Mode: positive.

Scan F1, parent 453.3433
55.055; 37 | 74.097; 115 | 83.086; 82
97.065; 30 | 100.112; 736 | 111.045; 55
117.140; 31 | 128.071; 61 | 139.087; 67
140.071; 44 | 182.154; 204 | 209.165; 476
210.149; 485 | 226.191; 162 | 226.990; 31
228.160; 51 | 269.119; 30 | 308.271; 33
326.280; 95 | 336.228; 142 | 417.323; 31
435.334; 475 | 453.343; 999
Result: The ion is C24H45N4O4+. tR 4.1 min.
Peaks: 55.055: C4H7+; 74.097: C4H12N+; 83.086: C6H11+; 97.065: C6H9O+; 100.112: C6H14N+; 111.045: C6H7O2+; 128.071: C6H10NO2+; 139.087: C7H11N2O+; 140.071: C7H10NO2+; 182.154: C11H20NO+; 209.165: C12H21N2O+; 210.149: C12H20NO2+; 226.191: C12H24N3O+; 228.160: C12H22NO3+; 326.280: C18H36N3O2+; 336.228: C18H30N3O3+; 417.323: C24H41N4O2+; 435.334: C24H43N4O3+; 453.343: precursor

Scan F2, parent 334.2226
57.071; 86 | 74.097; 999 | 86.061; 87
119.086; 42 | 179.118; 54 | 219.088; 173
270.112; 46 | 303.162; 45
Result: No annotation. tR 3.4 min.

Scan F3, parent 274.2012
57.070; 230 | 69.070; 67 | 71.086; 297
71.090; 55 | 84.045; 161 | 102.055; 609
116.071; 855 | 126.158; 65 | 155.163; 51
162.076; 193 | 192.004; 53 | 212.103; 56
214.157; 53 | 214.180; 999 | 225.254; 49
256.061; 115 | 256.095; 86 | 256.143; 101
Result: C14H28NO4+; most likely C14H27NO4 as [M+H]+. No structure assigned. tR 4.1 min.
Peaks: 57.070: C4H9+; 69.070: C5H9+; 71.086: C5H11+; 84.045: C4H6NO+; 102.055: C4H8NO2+; 116.071: C5H10NO2+; 162.076: C6H12NO4+; 214.180: C12H24NO2+
Possible structures for C14H27NO4 [M+H]+ (probability): 0.36 3-[2-carboxyethyl(octyl)amino]propanoic acid, CCCCCCCCN(CCC(=O)O)CCC(=O)O; 0.18 3-[2-carboxyethyl(2-ethylhexyl)amino]propanoic acid, CCCCC(CC)CN(CCC(=O)O)CCC(=O)O; 0.46 other

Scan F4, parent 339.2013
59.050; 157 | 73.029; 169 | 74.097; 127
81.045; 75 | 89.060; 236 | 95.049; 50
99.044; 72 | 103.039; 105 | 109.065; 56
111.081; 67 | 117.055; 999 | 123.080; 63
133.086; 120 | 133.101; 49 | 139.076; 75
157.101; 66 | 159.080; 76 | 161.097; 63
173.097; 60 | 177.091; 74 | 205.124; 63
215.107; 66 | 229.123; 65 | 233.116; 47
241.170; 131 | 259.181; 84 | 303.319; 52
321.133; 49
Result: C15H31O8+; most likely C15H30O8 as [M+H]+. No structure assigned. tR 3.8 min.
Peaks: 59.050: C3H7O+; 73.029: C3H5O2+; 89.060: C4H9O2+; 95.049: C6H7O+; 99.044: C5H7O2+; 103.039: C4H7O3+; 109.065: C7H9O+; 111.081: C7H11O+; 117.055: C5H9O3+; 123.080: C8H11O+; 133.086: C6H13O3+; 133.101: C10H13+; 139.076: C8H11O2+; 157.101: C12H13+; 159.080: C11H11O+; 161.097: C11H13O+; 173.097: C12H13O+; 177.091: C11H13O2+
Possible structures for C15H30O8 [M+H]+ (probability): 0.21 CCOCCOCCOCCOCCOCCOCC(=O)OC; 0.79 other

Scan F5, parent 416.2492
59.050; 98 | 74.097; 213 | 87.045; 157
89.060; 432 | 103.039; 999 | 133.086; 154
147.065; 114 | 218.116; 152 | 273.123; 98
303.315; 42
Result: The ion is C17H38NO10+. tR 3.4 min.
Peaks: 59.050: C3H7O+; 87.045: C4H7O2+; 89.060: C4H9O2+; 103.039: C4H7O3+; 133.086: C6H13O3+; 147.065: C6H11O4+

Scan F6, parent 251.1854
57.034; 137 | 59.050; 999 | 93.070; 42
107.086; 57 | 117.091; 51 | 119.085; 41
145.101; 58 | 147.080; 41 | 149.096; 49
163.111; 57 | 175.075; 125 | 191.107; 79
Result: C12H27O5+; most likely C12H26O5 as [M+H]+. No structure assigned. tR 3.9 min.
Peaks: 57.034: C3H5O+; 59.050: C3H7O+; 93.070: C7H9+; 107.086: C8H11+; 117.091: C6H13O2+; 119.085: C9H11+; 149.096: C10H13O+; 163.111: C11H15O+
Possible structures for C12H26O5 [M+H]+ (probability): 0.48 Tetrapropylene glycol, CC(O)COC(C)COC(C)COC(C)CO; 0.05 CC(O)COCC(C)OC(C)COCC(C)O; 0.04 1-[2-[2-(2-hydroxypropoxy)propoxy]propoxy]propan-2-ol, CC(O)COCC(C)OCC(C)OCC(C)O; 0.04 CC(O)COC(C)COCC(C)OCC(C)O; 0.39 other

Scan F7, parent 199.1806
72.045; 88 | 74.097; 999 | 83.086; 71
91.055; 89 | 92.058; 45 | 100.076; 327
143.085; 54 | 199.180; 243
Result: C11H23N2O+; most likely C11H22N2O as [M+H]+. No structure assigned. tR 3.2 min.
Peaks: 72.045: C3H6NO+; 74.097: C4H12N+; 83.086: C6H11+; 91.055: C7H7+; 100.076: C5H10NO+; 199.180: precursor
Possible structures for C11H22N2O [M+H]+ (probability): 0.20 3-cyclohexyl-1,1-diethylurea, CCN(CC)C(=O)NC1CCCCC1; 0.80 other

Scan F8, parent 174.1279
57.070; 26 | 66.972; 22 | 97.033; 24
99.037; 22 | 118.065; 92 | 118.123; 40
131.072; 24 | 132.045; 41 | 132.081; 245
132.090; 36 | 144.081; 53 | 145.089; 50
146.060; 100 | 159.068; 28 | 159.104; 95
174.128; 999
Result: C12H16N+; most likely C12H15N as [M+H]+. No structure assigned. tR 3.4 min.
Peaks: 57.070: C4H9+; 118.065: C8H8N+; 131.072: C9H9N+•; 132.081: C9H10N+; 144.081: C10H10N+; 145.089: C10H11N+•; 159.104: C11H13N+•; 174.128: precursor
Possible structures for C12H15N [M+H]+ (probability): 0.29 2,2,4-Trimethyl-1,2-dihydroquinoline, CC1=CC(C)(C)Nc2ccccc21; 0.71 other

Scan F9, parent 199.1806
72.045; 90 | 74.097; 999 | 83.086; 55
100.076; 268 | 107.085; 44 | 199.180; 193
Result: C11H23N2O+; most likely C11H22N2O as [M+H]+. No structure assigned. tR 3.3 min.
Peaks: 72.045: C3H6NO+; 74.097: C4H12N+; 83.086: C6H11+; 100.076: C5H10NO+; 107.085: C8H11+; 199.180: precursor
Possible structures for C11H22N2O [M+H]+ (probability): 0.20 3-cyclohexyl-1,1-diethylurea, CCN(CC)C(=O)NC1CCCCC1; 0.80 other

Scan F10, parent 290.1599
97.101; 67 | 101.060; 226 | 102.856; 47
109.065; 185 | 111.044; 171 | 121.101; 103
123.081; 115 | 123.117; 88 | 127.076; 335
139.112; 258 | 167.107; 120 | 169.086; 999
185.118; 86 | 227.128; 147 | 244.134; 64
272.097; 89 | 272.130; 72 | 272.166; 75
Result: C13H24NO6+; most likely C13H20O6 as [M+NH4]+. No structure assigned. tR 3.4 min.
Peaks: 97.101: C7H13+; 101.060: C5H9O2+; 109.065: C7H9O+; 111.044: C6H7O2+; 121.101: C9H13+; 123.081: C8H11O+; 123.117: C9H15+; 127.076: C7H11O2+; 139.112: C9H15O+; 167.107: C10H15O2+; 169.086: C9H13O3+; 185.118: C10H17O3+; 227.128: C12H19O4+
Possible structures for C13H20O6 [M+NH4]+ (probability): 0.05 6,8-dioxotridecanedioic acid, O=C(O)CCCCC(=O)CC(=O)CCCCC(=O)O; 0.03 CCC1CC(=O)OC(C)CC(=O)OC(C)CC(=O)O1; 0.03 CC(C)(CC(=O)CC(=O)CC(C)(C)C(=O)O)C(=O)O (in silico); 0.89 other

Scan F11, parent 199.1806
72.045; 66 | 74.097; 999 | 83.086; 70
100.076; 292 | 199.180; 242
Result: C11H23N2O+; most likely C11H22N2O as [M+H]+. No structure assigned. tR 3.4 min.
Peaks: 72.045: C3H6NO+; 74.097: C4H12N+; 83.086: C6H11+; 100.076: C5H10NO+; 199.180: precursor
Possible structures for C11H22N2O [M+H]+ (probability): 0.20 3-cyclohexyl-1,1-diethylurea, CCN(CC)C(=O)NC1CCCCC1; 0.80 other

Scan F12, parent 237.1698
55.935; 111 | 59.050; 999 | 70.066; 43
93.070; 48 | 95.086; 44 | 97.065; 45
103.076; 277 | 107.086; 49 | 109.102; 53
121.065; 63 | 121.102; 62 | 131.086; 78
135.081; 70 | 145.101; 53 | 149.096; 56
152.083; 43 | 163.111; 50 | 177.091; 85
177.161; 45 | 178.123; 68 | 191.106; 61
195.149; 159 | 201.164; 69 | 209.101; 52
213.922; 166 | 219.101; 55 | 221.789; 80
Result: C11H25O5+; most likely C11H24O5 as [M+H]+. No structure assigned. tR 3.3 min.
Peaks: 59.050: C3H7O+; 93.070: C7H9+; 95.086: C7H11+; 97.065: C6H9O+; 103.076: C5H11O2+; 107.086: C8H11+; 109.102: C8H13+; 121.065: C8H9O+; 121.102: C9H13+; 135.081: C9H11O+; 149.096: C10H13O+

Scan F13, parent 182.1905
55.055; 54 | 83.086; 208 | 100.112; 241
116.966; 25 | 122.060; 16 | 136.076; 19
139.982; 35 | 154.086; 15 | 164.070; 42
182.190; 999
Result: The ion is C12H24N+. tR 3.2 min.
Peaks: 55.055: C4H7+; 83.086: C6H11+; 100.112: C6H14N+; 182.190: precursor

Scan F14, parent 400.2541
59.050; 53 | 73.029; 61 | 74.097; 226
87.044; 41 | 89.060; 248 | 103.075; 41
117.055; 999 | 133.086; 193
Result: The ion is C17H38NO9+. tR 4.0 min.
Peaks: 59.050: C3H7O+; 73.029: C3H5O2+; 87.044: C4H7O2+; 89.060: C4H9O2+; 103.075: C5H11O2+; 117.055: C5H9O3+; 133.086: C6H13O3+

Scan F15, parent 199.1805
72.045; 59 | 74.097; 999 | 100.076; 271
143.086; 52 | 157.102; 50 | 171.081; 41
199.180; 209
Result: C11H23N2O+; most likely C11H22N2O as [M+H]+. No structure assigned. Likely class: Organic carbonic acids and derivatives. tR 3.6 min.
Peaks: 72.045: C3H6NO+; 74.097: C4H12N+; 100.076: C5H10NO+; 199.180: precursor
Possible structures for C11H22N2O [M+H]+ (probability): 0.20 3-cyclohexyl-1,1-diethylurea, CCN(CC)C(=O)NC1CCCCC1; 0.80 other

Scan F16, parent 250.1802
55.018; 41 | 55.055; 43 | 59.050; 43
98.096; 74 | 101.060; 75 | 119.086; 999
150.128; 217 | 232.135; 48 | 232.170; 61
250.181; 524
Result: C15H24NO2+; most likely C15H23NO2 as [M+H]+. No structure assigned. tR 3.1 min.
Peaks: 55.018: C3H3O+; 55.055: C4H7+; 59.050: C3H7O+; 98.096: C6H12N+; 101.060: C5H9O2+; 119.086: C9H11+; 150.128: C10H16N+; 232.170: C15H22NO+; 250.181: precursor

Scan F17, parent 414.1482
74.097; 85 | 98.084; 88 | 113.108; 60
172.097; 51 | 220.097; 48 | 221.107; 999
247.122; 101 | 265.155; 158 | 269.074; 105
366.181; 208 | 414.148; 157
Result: C21H24N3O4S+; most likely C21H23N3O4S as [M+H]+. No structure assigned. tR 4.2 min.
Peaks: 74.097: C4H12N+; 113.108: C6H13N2+; 172.097: C8H14NO3+; 220.097: C12H14NO3+; 221.107: C15H13N2+; 247.122: C17H15N2+; 269.074: C15H13N2OS+; 366.181: C21H24N3O3+; 414.148: precursor
Possible structures for C21H23N3O4S [M+H]+ (probability): 0.15 O=C(O)COCCN1CCN(C2=Nc3ccccc3S(=O)c3ccccc32)CC1 (in silico); 0.85 other

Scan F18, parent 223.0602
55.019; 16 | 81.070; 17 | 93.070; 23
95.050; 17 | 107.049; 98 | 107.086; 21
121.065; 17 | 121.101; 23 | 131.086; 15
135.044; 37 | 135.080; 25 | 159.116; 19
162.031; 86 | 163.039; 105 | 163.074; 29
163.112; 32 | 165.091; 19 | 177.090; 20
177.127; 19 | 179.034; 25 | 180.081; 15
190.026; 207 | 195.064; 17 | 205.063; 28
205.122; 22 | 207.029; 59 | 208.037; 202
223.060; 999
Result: C11H11O5+; most likely C11H10O5 as [M+H]+. No structure assigned. tR 4.1 min.
Peaks: 55.019: C3H3O+; 93.070: C7H9+; 95.050: C6H7O+; 107.049: C7H7O+; 107.086: C8H11+; 121.065: C8H9O+; 135.044: C8H7O2+; 135.080: C9H11O+; 162.031: C9H6O3+•; 163.039: C9H7O3+; 179.034: C9H7O4+; 190.026: C10H6O4+•; 195.064: C10H11O4+; 207.029: C10H7O5+; 208.037: C10H8O5+•; 223.060: precursor
Possible structures for C11H10O5 [M+H]+ (probability): 0.06 Fraxidin, COc1cc2ccc(=O)oc2c(O)c1OC; 0.05 Isofraxidin, COc1cc2ccc(=O)oc2c(OC)c1O; 0.03 6-hydroxy-7,8-dimethoxycoumarin, COc1c(O)cc2ccc(=O)oc2c1OC; 0.86 other

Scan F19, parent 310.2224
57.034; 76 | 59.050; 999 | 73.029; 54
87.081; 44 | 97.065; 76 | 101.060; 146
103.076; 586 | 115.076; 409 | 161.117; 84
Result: C14H32NO6+; most likely C14H28O6 as [M+NH4]+. No structure assigned. tR 4.0 min.
Peaks: 57.034: C3H5O+; 59.050: C3H7O+; 73.029: C3H5O2+; 87.081: C5H11O+; 97.065: C6H9O+; 101.060: C5H9O2+; 103.076: C5H11O2+; 115.076: C6H11O2+; 161.117: C8H17O3+

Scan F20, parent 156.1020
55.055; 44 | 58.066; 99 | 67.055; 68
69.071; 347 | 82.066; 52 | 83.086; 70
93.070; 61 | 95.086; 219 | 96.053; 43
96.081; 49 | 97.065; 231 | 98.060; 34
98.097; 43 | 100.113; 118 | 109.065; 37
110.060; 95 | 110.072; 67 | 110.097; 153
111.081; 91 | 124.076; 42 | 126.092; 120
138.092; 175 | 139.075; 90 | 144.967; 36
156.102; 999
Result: The ion is C8H14NO2+. tR 3.3 min.
Peaks: 55.055: C4H7+; 58.066: C3H8N+; 67.055: C5H7+; 69.071: C5H9+; 82.066: C5H8N+; 83.086: C6H11+; 93.070: C7H9+; 95.086: C7H11+; 96.081: C6H10N+; 97.065: C6H9O+; 98.060: C5H8NO+; 98.097: C6H12N+; 100.113: C6H14N+; 109.065: C7H9O+; 110.060: C6H8NO+; 110.097: C7H12N+; 111.081: C7H11O+; 124.076: C7H10NO+; 126.092: C7H12NO+; 138.092: C8H12NO+; 139.075: C8H11O2+; 156.102: precursor

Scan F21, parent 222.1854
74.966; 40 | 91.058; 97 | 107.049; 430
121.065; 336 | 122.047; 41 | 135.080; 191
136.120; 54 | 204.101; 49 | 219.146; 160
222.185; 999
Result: The ion is C14H24NO+. tR 3.4 min.
Peaks: 107.049: C7H7O+; 121.065: C8H9O+; 135.080: C9H11O+; 222.185: precursor

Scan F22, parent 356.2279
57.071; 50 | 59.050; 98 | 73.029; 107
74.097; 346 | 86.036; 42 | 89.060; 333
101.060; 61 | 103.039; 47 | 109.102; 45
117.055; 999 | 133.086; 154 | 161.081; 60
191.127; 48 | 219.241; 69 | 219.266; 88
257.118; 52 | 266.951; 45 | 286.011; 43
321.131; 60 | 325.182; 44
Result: The ion is C15H34NO8+. tR 3.8 min.
Peaks: 57.071: C4H9+; 59.050: C3H7O+; 73.029: C3H5O2+; 89.060: C4H9O2+; 101.060: C5H9O2+; 103.039: C4H7O3+; 117.055: C5H9O3+; 133.086: C6H13O3+; 161.081: C7H13O4+; 191.127: C9H19O4+

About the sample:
Source given for the study: environmental samples
Mass spectrometer: Q Exactive HF
Preparation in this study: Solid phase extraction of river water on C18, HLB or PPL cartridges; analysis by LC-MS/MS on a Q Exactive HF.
Run details: extract: HLB solid phase extraction; material: river water dissolved organic matter
Data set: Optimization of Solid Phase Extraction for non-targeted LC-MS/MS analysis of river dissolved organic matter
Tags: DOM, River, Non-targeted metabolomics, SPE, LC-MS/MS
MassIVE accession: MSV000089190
